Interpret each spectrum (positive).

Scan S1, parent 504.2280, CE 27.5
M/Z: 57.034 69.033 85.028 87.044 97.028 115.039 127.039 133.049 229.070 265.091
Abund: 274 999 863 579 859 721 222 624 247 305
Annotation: Likely formula C19H34O14 ([M+NH4]+, ion C19H38NO14+). Class: Organooxygen compounds. Confidence 0.99.
Peak assignments: 57.034 C3H5O+ | 69.033 C4H5O+ | 85.028 C4H5O2+ | 87.044 C4H7O2+ | 97.028 C5H5O2+ | 115.039 C5H7O3+ | 127.039 C6H7O3+ | 133.049 C5H9O4+ | 229.070 C10H13O6+ | 265.091 C10H17O8+

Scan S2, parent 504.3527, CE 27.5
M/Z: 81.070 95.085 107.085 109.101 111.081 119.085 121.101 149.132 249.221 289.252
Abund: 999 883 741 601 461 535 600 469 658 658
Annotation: Tentative composition C26H50NO8+. Confidence 0.57.
Peak assignments: 81.070 C6H9+ | 95.085 C7H11+ | 107.085 C8H11+ | 109.101 C8H13+ | 111.081 C7H11O+ | 119.085 C9H11+ | 121.101 C9H13+ | 149.132 C11H17+ | 249.221 C17H29O+

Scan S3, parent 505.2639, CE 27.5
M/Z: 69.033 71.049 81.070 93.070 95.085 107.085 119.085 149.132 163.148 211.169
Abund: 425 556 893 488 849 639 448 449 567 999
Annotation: Formula only (level 4): ion C24H41O11+; adduct uncertain.
Peak assignments: 69.033 C4H5O+ | 71.049 C4H7O+ | 81.070 C6H9+ | 93.070 C7H9+ | 95.085 C7H11+ | 107.085 C8H11+ | 119.085 C9H11+ | 149.132 C11H17+ | 163.148 C12H19+ | 211.169 C13H23O2+

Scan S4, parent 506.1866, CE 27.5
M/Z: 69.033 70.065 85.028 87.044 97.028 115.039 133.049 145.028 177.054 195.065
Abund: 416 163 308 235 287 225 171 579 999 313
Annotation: Composition C21H32NO13+; not identified further. Confidence 1.00.
Peak assignments: 69.033 C4H5O+ | 85.028 C4H5O2+ | 87.044 C4H7O2+ | 97.028 C5H5O2+ | 115.039 C5H7O3+ | 133.049 C5H9O4+ | 145.028 C9H5O2+ | 177.054 C10H9O3+ | 195.065 C10H11O4+

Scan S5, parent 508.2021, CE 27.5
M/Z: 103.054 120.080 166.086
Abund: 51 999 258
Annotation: Level 4: C21H34NO13+.
Peak assignments: 103.054 C8H7+ | 166.086 C9H12NO2+

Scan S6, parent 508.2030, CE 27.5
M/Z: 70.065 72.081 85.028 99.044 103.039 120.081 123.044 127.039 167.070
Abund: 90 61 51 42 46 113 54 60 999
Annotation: Likely formula C21H30O13 ([M+NH4]+, ion C21H34NO13+). Confidence 0.94.
Peak assignments: 85.028 C4H5O2+ | 99.044 C5H7O2+ | 103.039 C4H7O3+ | 123.044 C7H7O2+ | 127.039 C6H7O3+ | 167.070 C9H11O3+
Candidates for C21H30O13 [M+NH4]+, with the chance of each: Tectoruside, COc1cc(C(C)=O)ccc1OC1OC(COC2OC(CO)C(O)C(O)C2O)C(O)C(O)C1O 13% | COc1cc(CO)cc(OC)c1OC1OC(COC(=O)CC(C)(O)CC(=O)O)C(O)C(O)C1O (in silico) 4% | other 83%

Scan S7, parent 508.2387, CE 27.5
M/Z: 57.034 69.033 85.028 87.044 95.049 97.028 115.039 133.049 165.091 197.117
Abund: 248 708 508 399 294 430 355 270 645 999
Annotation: Tentative composition C22H38NO12+. Confidence 0.90.
Peak assignments: 57.034 C3H5O+ | 69.033 C4H5O+ | 85.028 C4H5O2+ | 87.044 C4H7O2+ | 95.049 C6H7O+ | 97.028 C5H5O2+ | 115.039 C5H7O3+ | 133.049 C5H9O4+ | 165.091 C10H13O2+ | 197.117 C11H17O3+

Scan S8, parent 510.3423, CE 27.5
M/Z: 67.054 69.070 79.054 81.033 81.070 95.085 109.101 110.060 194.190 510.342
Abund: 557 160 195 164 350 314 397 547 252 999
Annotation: Composition C28H48NO7+; not identified further. Confidence 0.96.
Peak assignments: 67.054 C5H7+ | 69.070 C5H9+ | 79.054 C6H7+ | 81.033 C5H5O+ | 81.070 C6H9+ | 95.085 C7H11+ | 109.101 C8H13+ | 110.060 C6H8NO+ | 194.190 C13H24N+ | 510.342 C28H48NO7+ precursor

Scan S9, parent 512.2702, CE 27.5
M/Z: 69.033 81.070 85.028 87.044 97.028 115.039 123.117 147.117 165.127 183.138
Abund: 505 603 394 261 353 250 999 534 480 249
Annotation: Likely formula C22H38O12 ([M+NH4]+, ion C22H42NO12+). Class: Fatty Acyls. Confidence 0.95.
Peak assignments: 69.033 C4H5O+ | 81.070 C6H9+ | 85.028 C4H5O2+ | 87.044 C4H7O2+ | 97.028 C5H5O2+ | 115.039 C5H7O3+ | 123.117 C9H15+ | 147.117 C11H15+ | 165.127 C11H17O+ | 183.138 C11H19O2+

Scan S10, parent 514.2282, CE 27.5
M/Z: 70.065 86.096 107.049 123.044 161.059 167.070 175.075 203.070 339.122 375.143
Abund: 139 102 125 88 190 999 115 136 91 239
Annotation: Likely formula C24H32O11 ([M+NH4]+, ion C24H36NO11+). Confidence 0.96.
Peak assignments: 107.049 C7H7O+ | 123.044 C7H7O2+ | 161.059 C10H9O2+ | 167.070 C9H11O3+ | 175.075 C11H11O2+ | 203.070 C12H11O3+

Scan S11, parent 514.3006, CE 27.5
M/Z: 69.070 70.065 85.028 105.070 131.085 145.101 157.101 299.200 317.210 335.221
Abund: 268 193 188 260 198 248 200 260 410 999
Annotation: Likely formula C26H40O9 ([M+NH4]+, ion C26H44NO9+). Confidence 0.98.
Peak assignments: 69.070 C5H9+ | 85.028 C4H5O2+ | 105.070 C8H9+ | 131.085 C10H11+ | 145.101 C11H13+ | 157.101 C12H13+ | 317.210 C20H29O3+ | 335.221 C20H31O4+

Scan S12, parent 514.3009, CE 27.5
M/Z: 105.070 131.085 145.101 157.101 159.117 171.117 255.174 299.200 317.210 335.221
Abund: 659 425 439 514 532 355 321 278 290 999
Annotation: Likely formula C26H40O9 ([M+NH4]+, ion C26H44NO9+). Confidence 0.98.
Peak assignments: 105.070 C8H9+ | 131.085 C10H11+ | 145.101 C11H13+ | 157.101 C12H13+ | 159.117 C12H15+ | 171.117 C13H15+ | 255.174 C18H23O+ | 317.210 C20H29O3+ | 335.221 C20H31O4+

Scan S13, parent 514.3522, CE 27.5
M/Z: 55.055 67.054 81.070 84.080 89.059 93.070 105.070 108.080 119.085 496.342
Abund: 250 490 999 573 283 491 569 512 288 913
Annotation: Composition C31H48NO5+; not identified further. Confidence 0.98.
Peak assignments: 55.055 C4H7+ | 67.054 C5H7+ | 81.070 C6H9+ | 84.080 C5H10N+ | 93.070 C7H9+ | 105.070 C8H9+ | 108.080 C7H10N+ | 119.085 C9H11+ | 496.342 C31H46NO4+ (loss of H2O)

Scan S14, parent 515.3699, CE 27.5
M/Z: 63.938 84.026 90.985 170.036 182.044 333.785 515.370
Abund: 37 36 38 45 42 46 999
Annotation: Unknown.

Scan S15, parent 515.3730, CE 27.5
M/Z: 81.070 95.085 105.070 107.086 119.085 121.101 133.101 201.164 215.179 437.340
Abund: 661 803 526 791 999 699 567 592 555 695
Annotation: Composition C32H51O5+; not identified further. Class: Prenol lipids. Confidence 1.00.
Peak assignments: 81.070 C6H9+ | 95.085 C7H11+ | 105.070 C8H9+ | 107.086 C8H11+ | 119.085 C9H11+ | 121.101 C9H13+ | 133.101 C10H13+ | 201.164 C15H21+ | 215.179 C16H23+ | 437.340 C30H45O2+ (loss of C2H6O3)

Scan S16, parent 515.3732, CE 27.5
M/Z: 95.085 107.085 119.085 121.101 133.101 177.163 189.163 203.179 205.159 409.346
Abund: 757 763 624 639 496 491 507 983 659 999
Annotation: Composition C32H51O5+; not identified further. Class: Prenol lipids. Confidence 1.00.
Peak assignments: 95.085 C7H11+ | 107.085 C8H11+ | 119.085 C9H11+ | 121.101 C9H13+ | 133.101 C10H13+ | 177.163 C13H21+ | 189.163 C14H21+ | 203.179 C15H23+ | 205.159 C14H21O+ | 409.346 C29H45O+

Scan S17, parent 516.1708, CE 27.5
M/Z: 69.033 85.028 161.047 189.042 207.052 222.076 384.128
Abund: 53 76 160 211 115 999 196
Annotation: Composition C22H30NO13+; not identified further. Confidence 0.98.
Peak assignments: 69.033 C4H5O+ | 85.028 C4H5O2+ | 161.047 C9H7NO2+• | 189.042 C10H7NO3+• | 207.052 C10H9NO4+• | 222.076 C11H12NO4+ | 384.128 C17H22NO9+

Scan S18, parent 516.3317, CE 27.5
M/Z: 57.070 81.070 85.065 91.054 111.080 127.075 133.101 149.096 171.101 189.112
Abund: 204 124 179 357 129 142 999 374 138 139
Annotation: Tentative composition C30H46NO6+. Confidence 0.76.
Peak assignments: 57.070 C4H9+ | 81.070 C6H9+ | 85.065 C5H9O+ | 91.054 C7H7+ | 111.080 C7H11O+ | 127.075 C7H11O2+ | 133.101 C10H13+ | 149.096 C10H13O+ | 171.101 C9H15O3+ | 189.112 C9H17O4+

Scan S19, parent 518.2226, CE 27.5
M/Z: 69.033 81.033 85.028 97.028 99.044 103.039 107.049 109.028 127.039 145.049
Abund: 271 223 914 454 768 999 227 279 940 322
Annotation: Composition C23H36NO12+; not identified further. Class: Saccharolipids. Confidence 1.00.
Peak assignments: 69.033 C4H5O+ | 81.033 C5H5O+ | 85.028 C4H5O2+ | 97.028 C5H5O2+ | 99.044 C5H7O2+ | 103.039 C4H7O3+ | 107.049 C7H7O+ | 109.028 C6H5O2+ | 127.039 C6H7O3+ | 145.049 C6H9O4+

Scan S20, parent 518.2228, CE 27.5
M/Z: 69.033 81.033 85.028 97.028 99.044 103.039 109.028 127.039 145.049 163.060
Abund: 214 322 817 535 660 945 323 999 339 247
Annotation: Composition C23H36NO12+; not identified further. Class: Saccharolipids. Confidence 1.00.
Peak assignments: 69.033 C4H5O+ | 81.033 C5H5O+ | 85.028 C4H5O2+ | 97.028 C5H5O2+ | 99.044 C5H7O2+ | 103.039 C4H7O3+ | 109.028 C6H5O2+ | 127.039 C6H7O3+ | 145.049 C6H9O4+ | 163.060 C6H11O5+

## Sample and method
Study organism: Manihot esculenta
MS platform: Q Exactive
Data set: Reference metabolome of Manihot esculenta, several tissues, redundant spectra removed
